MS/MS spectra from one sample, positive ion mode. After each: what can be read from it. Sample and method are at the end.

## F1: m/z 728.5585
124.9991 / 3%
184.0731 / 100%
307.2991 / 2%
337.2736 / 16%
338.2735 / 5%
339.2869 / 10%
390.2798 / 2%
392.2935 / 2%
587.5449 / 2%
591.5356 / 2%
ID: Composition C41H79NO7P+; not identified further. Class: Glycerophospholipids. Observed at 10.8 min.
Assigned peaks: 339.2869 C21H39O3+; 337.2736 C21H37O3+; 184.0731 C5H15NO4P+

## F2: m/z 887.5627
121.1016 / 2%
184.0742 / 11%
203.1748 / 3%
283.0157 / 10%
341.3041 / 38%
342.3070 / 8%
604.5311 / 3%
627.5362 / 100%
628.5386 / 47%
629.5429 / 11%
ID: Ion C47H84O13P+, likely [M+H]+ of C47H83O13P; structure open. Class: Glycerophospholipids. Observed at 9.3 min.
Assigned peaks: 627.5362 C41H71O4+; 341.3041 C21H41O3+; 283.0157 C15H8O4P+

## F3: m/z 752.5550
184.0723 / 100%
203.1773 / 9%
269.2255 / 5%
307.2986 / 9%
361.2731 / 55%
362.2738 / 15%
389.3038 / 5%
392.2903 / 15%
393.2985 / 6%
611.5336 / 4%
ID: Composition C43H79NO7P+; not identified further. Class: Glycerophospholipids. Observed at 8.0 min.
Assigned peaks: 393.2985 C24H41O4+; 392.2903 C20H43NO4P+; 389.3038 C25H41O3+; 361.2731 C23H37O3+; 307.2986 C21H39O+; 269.2255 C20H29+; 184.0723 C5H15NO4P+

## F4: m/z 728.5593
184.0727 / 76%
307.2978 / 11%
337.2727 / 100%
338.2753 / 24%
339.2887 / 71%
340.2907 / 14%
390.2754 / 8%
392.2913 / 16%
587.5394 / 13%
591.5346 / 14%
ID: Composition C41H79NO7P+; not identified further. Observed at 10.2 min.
Assigned peaks: 591.5346 C38H71O4+; 587.5394 C39H71O3+; 392.2913 C20H43NO4P+; 390.2754 C20H41NO4P+; 339.2887 C21H39O3+; 337.2727 C21H37O3+; 307.2978 C21H39O+; 184.0727 C5H15NO4P+

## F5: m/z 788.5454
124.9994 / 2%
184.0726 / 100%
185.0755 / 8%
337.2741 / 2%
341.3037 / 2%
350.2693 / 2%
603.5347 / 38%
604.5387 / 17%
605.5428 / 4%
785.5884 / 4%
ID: phosphatidylserine; PS 36:2; C42H78NO10P; [M+H]+. Observed at 9.5 min.
Assigned peaks: 603.5347 C39H71O4+

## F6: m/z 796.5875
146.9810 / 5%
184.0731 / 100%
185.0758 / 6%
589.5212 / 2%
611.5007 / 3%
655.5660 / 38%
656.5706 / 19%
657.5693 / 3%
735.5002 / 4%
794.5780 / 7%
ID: Composition C45H83NO8P+; not identified further. Class: Glycerophospholipids. Observed at 10.1 min.
Assigned peaks: 656.5706 C39H79NO4P+; 655.5660 C43H75O4+; 184.0731 C5H15NO4P+

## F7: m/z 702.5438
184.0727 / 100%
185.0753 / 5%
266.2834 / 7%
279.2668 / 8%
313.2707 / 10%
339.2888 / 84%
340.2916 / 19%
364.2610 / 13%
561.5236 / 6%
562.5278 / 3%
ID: Composition C39H77NO7P+; not identified further. Class: Glycerophospholipids. Observed at 9.2 min.
Assigned peaks: 561.5236 C37H69O3+; 339.2888 C21H39O3+; 279.2668 C19H35O+; 266.2834 C18H36N+; 184.0727 C5H15NO4P+

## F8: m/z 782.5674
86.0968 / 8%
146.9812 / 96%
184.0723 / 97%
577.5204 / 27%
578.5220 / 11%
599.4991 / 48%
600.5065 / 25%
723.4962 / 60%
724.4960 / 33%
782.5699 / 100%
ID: Composition C42H82NNaO8P+; not identified further. Observed at 10.9 min.
Assigned peaks: 782.5699 precursor; 723.4962 C39H73NaO8P+ loss of C3H9N; 146.9812 C2H5NaO4P+; 86.0968 C5H12N+

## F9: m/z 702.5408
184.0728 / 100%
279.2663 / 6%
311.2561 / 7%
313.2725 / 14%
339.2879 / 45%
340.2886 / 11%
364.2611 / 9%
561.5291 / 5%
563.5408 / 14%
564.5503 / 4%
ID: Composition C39H77NO7P+; not identified further. Class: Glycerophospholipids. Observed at 10.3 min.
Assigned peaks: 563.5408 C37H71O3+; 339.2879 C21H39O3+; 313.2725 C19H37O3+; 311.2561 C19H35O3+; 279.2663 C19H35O+; 184.0728 C5H15NO4P+

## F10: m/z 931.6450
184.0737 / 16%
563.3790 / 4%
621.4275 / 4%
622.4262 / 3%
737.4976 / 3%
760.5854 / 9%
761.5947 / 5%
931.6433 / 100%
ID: No annotation. Observed at 11.2 min.

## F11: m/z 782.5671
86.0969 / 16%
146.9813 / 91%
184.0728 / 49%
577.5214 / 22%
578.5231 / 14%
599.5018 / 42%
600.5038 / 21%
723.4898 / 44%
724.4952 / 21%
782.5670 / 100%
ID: Lipid PC 34:1 (C42H82NO8P, [M+Na]+); chains and positions are not fixed. Observed at 13.0 min.
Assigned peaks: 782.5670 precursor; 723.4898 C39H73NaO8P+ loss of C3H9N; 146.9813 C2H5NaO4P+; 86.0969 C5H12N+

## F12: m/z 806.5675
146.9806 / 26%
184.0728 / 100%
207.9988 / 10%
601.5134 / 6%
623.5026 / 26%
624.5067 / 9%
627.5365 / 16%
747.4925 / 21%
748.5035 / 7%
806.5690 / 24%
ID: Ion C46H81NO8P+, likely [M+H]+ of C46H80NO8P; structure open. Observed at 8.6 min.
Assigned peaks: 806.5690 precursor; 747.4925 C43H72O8P+ loss of C3H9N; 184.0728 C5H15NO4P+

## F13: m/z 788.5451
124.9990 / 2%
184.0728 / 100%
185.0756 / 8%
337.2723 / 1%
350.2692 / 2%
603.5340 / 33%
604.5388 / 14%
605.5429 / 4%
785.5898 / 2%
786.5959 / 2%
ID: phosphatidylserine; PS 36:2; C42H78NO10P; [M+H]+. Observed at 9.5 min.
Assigned peaks: 603.5340 C39H71O4+

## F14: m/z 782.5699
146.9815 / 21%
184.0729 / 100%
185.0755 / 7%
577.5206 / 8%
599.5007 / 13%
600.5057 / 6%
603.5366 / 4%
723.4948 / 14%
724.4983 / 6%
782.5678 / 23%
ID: Composition C42H82NNaO8P+; not identified further. Class: Glycerophospholipids. Observed at 10.4 min.
Assigned peaks: 782.5678 precursor; 723.4948 C39H73NaO8P+ loss of C3H9N; 603.5366 C39H71O4+; 146.9815 C2H5NaO4P+

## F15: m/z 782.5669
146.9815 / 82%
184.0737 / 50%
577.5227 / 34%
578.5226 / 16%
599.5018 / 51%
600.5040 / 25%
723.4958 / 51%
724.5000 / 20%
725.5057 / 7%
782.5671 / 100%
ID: Lipid PC 34:1 (C42H82NO8P, [M+Na]+); chains and positions are not fixed. Observed at 11.4 min.
Assigned peaks: 782.5671 precursor; 723.4958 C39H73NaO8P+ loss of C3H9N; 577.5227 C40H67NO+•; 146.9815 C2H5NaO4P+

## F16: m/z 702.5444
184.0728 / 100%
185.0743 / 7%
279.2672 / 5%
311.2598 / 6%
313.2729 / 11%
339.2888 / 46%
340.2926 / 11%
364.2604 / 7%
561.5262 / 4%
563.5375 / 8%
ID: Composition C39H77NO7P+; not identified further. Class: Glycerophospholipids. Observed at 10.2 min.
Assigned peaks: 563.5375 C37H71O3+; 561.5262 C37H69O3+; 364.2604 C18H39NO4P+; 339.2888 C21H39O3+; 313.2729 C19H37O3+; 279.2672 C19H35O+; 184.0728 C5H15NO4P+

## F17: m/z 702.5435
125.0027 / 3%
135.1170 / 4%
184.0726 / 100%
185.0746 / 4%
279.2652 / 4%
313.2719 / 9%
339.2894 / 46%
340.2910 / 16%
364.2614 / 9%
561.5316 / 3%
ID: Composition C39H77NO7P+; not identified further. Class: Glycerophospholipids. Observed at 9.2 min.
Assigned peaks: 339.2894 C21H39O3+; 313.2719 C19H37O3+; 184.0726 C5H15NO4P+

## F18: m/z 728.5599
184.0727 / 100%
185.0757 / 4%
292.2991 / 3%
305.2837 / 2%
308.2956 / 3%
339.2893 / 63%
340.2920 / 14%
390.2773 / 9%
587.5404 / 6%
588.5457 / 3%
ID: Composition C41H79NO7P+; not identified further. Class: Glycerophospholipids. Observed at 9.6 min.
Assigned peaks: 587.5404 C39H71O3+; 339.2893 C21H39O3+; 184.0727 C5H15NO4P+

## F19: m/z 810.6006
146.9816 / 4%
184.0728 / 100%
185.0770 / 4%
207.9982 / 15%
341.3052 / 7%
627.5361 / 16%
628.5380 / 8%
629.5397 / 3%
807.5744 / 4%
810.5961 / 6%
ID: Composition C44H86NNaO8P+; not identified further. Observed at 9.1 min.
Assigned peaks: 810.5961 precursor; 627.5361 C41H71O4+; 341.3052 C21H41O3+; 207.9982 C3H8NNaO6P+

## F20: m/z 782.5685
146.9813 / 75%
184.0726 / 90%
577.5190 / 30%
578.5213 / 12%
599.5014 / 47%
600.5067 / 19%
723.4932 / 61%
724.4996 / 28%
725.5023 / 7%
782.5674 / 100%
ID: Composition C42H82NNaO8P+; not identified further. Class: Glycerophospholipids. Observed at 13.1 min.
Assigned peaks: 782.5674 precursor; 723.4932 C39H73NaO8P+ loss of C3H9N; 146.9813 C2H5NaO4P+

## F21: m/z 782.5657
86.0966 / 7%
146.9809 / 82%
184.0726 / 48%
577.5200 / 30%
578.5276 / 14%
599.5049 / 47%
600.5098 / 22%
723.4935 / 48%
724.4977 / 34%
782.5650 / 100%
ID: Lipid PC 34:1 (C42H82NO8P, [M+Na]+); chains and positions are not fixed. Observed at 13.0 min.
Assigned peaks: 782.5650 precursor; 723.4935 C39H73NaO8P+ loss of C3H9N; 599.5049 C39H67O4+; 577.5200 C37H69O4+; 146.9809 C2H5NaO4P+; 86.0966 C5H12N+

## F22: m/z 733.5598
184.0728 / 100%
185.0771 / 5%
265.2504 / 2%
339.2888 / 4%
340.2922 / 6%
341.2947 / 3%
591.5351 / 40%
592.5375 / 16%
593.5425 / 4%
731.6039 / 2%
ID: Unknown. Observed at 10.0 min.

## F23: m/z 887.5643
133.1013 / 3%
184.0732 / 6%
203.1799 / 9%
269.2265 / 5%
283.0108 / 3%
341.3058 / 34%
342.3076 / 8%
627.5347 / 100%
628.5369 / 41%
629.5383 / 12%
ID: Ion C47H84O13P+, likely [M+H]+ of C47H83O13P; structure open. Class: Glycerophospholipids. Observed at 8.7 min.
Assigned peaks: 627.5347 C41H71O4+; 341.3058 C21H41O3+; 269.2265 C20H29+; 203.1799 C15H23+

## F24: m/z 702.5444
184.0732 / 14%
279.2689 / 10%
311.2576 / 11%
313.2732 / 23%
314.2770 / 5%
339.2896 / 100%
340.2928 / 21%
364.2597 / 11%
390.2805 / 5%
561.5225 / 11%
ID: Composition C39H77NO7P+; not identified further. Class: Glycerophospholipids. Observed at 9.9 min.
Assigned peaks: 561.5225 C37H69O3+; 364.2597 C18H39NO4P+; 339.2896 C21H39O3+; 313.2732 C19H37O3+; 311.2576 C19H35O3+; 279.2689 C19H35O+; 184.0732 C5H15NO4P+

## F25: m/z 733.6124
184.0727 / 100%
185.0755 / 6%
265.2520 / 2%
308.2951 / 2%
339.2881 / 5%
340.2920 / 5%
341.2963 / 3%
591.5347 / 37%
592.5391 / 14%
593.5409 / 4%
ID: No annotation. Observed at 9.9 min.

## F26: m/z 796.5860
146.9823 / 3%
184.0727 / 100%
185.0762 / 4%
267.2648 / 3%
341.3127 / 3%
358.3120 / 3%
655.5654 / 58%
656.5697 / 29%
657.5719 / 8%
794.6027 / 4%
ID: Composition C45H83NO8P+; not identified further. Class: Glycerophospholipids. Observed at 10.4 min.
Assigned peaks: 656.5697 C39H79NO4P+; 655.5654 C43H75O4+; 184.0727 C5H15NO4P+

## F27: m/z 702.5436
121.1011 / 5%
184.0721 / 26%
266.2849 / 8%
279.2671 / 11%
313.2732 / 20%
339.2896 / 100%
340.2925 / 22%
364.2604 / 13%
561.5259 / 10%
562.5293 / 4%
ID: Composition C39H77NO7P+; not identified further. Class: Glycerophospholipids. Observed at 9.3 min.
Assigned peaks: 561.5259 C37H69O3+; 364.2604 C18H39NO4P+; 339.2896 C21H39O3+; 313.2732 C19H37O3+; 279.2671 C19H35O+; 266.2849 C18H36N+; 184.0721 C5H15NO4P+; 121.1011 C9H13+

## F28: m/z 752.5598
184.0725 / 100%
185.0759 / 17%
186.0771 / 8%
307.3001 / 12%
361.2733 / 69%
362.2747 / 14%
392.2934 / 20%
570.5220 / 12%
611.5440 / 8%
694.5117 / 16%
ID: Composition C43H79NO7P+; not identified further. Observed at 9.6 min.
Assigned peaks: 694.5117 C40H73NO6P+ loss of C3H6O; 570.5220 C38H68NO2+; 361.2733 C23H37O3+; 307.3001 C21H39O+; 184.0725 C5H15NO4P+

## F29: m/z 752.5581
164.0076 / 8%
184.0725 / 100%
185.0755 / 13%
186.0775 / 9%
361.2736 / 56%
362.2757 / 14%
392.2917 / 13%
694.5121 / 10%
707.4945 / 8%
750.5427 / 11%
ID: Composition C43H79NO7P+; not identified further. Class: Glycerophospholipids. Observed at 9.6 min.
Assigned peaks: 694.5121 C40H73NO6P+ loss of C3H6O; 361.2736 C23H37O3+; 184.0725 C5H15NO4P+

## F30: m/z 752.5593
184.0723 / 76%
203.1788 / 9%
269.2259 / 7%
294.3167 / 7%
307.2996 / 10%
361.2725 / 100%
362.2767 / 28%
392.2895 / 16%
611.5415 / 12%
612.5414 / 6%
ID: Composition C43H79NO7P+; not identified further. Observed at 9.0 min.
Assigned peaks: 611.5415 C41H71O3+; 392.2895 C20H43NO4P+; 361.2725 C23H37O3+; 307.2996 C21H39O+; 294.3167 C20H40N+; 269.2259 C20H29+; 203.1788 C15H23+; 184.0723 C5H15NO4P+

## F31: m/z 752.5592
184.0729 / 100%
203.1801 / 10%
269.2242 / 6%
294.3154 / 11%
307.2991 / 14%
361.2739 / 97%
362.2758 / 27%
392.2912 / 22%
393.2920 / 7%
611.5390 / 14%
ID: Composition C43H79NO7P+; not identified further. Observed at 9.0 min.
Assigned peaks: 611.5390 C41H71O3+; 392.2912 C20H43NO4P+; 361.2739 C23H37O3+; 307.2991 C21H39O+; 294.3154 C20H40N+; 269.2242 C20H29+; 203.1801 C15H23+; 184.0729 C5H15NO4P+

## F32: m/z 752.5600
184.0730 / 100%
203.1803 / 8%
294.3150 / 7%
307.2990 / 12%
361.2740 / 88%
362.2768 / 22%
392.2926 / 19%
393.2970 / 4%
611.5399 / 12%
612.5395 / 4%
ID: Composition C43H79NO7P+; not identified further. Observed at 8.5 min.
Assigned peaks: 611.5399 C41H71O3+; 361.2740 C23H37O3+; 307.2990 C21H39O+; 294.3150 C20H40N+; 203.1803 C15H23+; 184.0730 C5H15NO4P+

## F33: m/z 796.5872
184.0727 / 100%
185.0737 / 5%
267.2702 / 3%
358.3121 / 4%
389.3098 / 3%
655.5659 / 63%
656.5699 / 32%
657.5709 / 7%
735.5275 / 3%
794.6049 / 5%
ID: Composition C45H83NO8P+; not identified further. Class: Glycerophospholipids. Observed at 10.4 min.
Assigned peaks: 656.5699 C39H79NO4P+; 655.5659 C43H75O4+; 184.0727 C5H15NO4P+

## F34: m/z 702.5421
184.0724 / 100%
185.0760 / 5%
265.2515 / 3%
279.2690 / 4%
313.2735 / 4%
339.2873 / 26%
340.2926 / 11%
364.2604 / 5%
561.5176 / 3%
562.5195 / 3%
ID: Composition C39H77NO7P+; not identified further. Class: Glycerophospholipids. Observed at 9.2 min.
Assigned peaks: 364.2604 C18H39NO4P+; 339.2873 C21H39O3+; 184.0724 C5H15NO4P+

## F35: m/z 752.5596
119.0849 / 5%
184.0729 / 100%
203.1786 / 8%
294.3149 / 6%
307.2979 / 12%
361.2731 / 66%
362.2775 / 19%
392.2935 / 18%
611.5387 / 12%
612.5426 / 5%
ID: Composition C43H79NO7P+; not identified further. Class: Glycerophospholipids. Observed at 8.5 min.
Assigned peaks: 611.5387 C41H71O3+; 361.2731 C23H37O3+; 307.2979 C21H39O+; 294.3149 C20H40N+; 203.1786 C15H23+; 184.0729 C5H15NO4P+; 119.0849 C9H11+

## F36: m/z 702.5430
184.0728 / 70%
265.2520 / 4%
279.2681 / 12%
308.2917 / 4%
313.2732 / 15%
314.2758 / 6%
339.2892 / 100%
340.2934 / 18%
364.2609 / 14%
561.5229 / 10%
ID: Composition C39H77NO7P+; not identified further. Observed at 9.3 min.
Assigned peaks: 561.5229 C37H69O3+; 339.2892 C21H39O3+; 313.2732 C19H37O3+; 279.2681 C19H35O+; 184.0728 C5H15NO4P+

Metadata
Source given for the study: food metagenome
Instrument: maXis
Sample: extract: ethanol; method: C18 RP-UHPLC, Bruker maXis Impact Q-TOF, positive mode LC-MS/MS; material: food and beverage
Dataset: Global Foodomics dataset 3500
Keywords: food
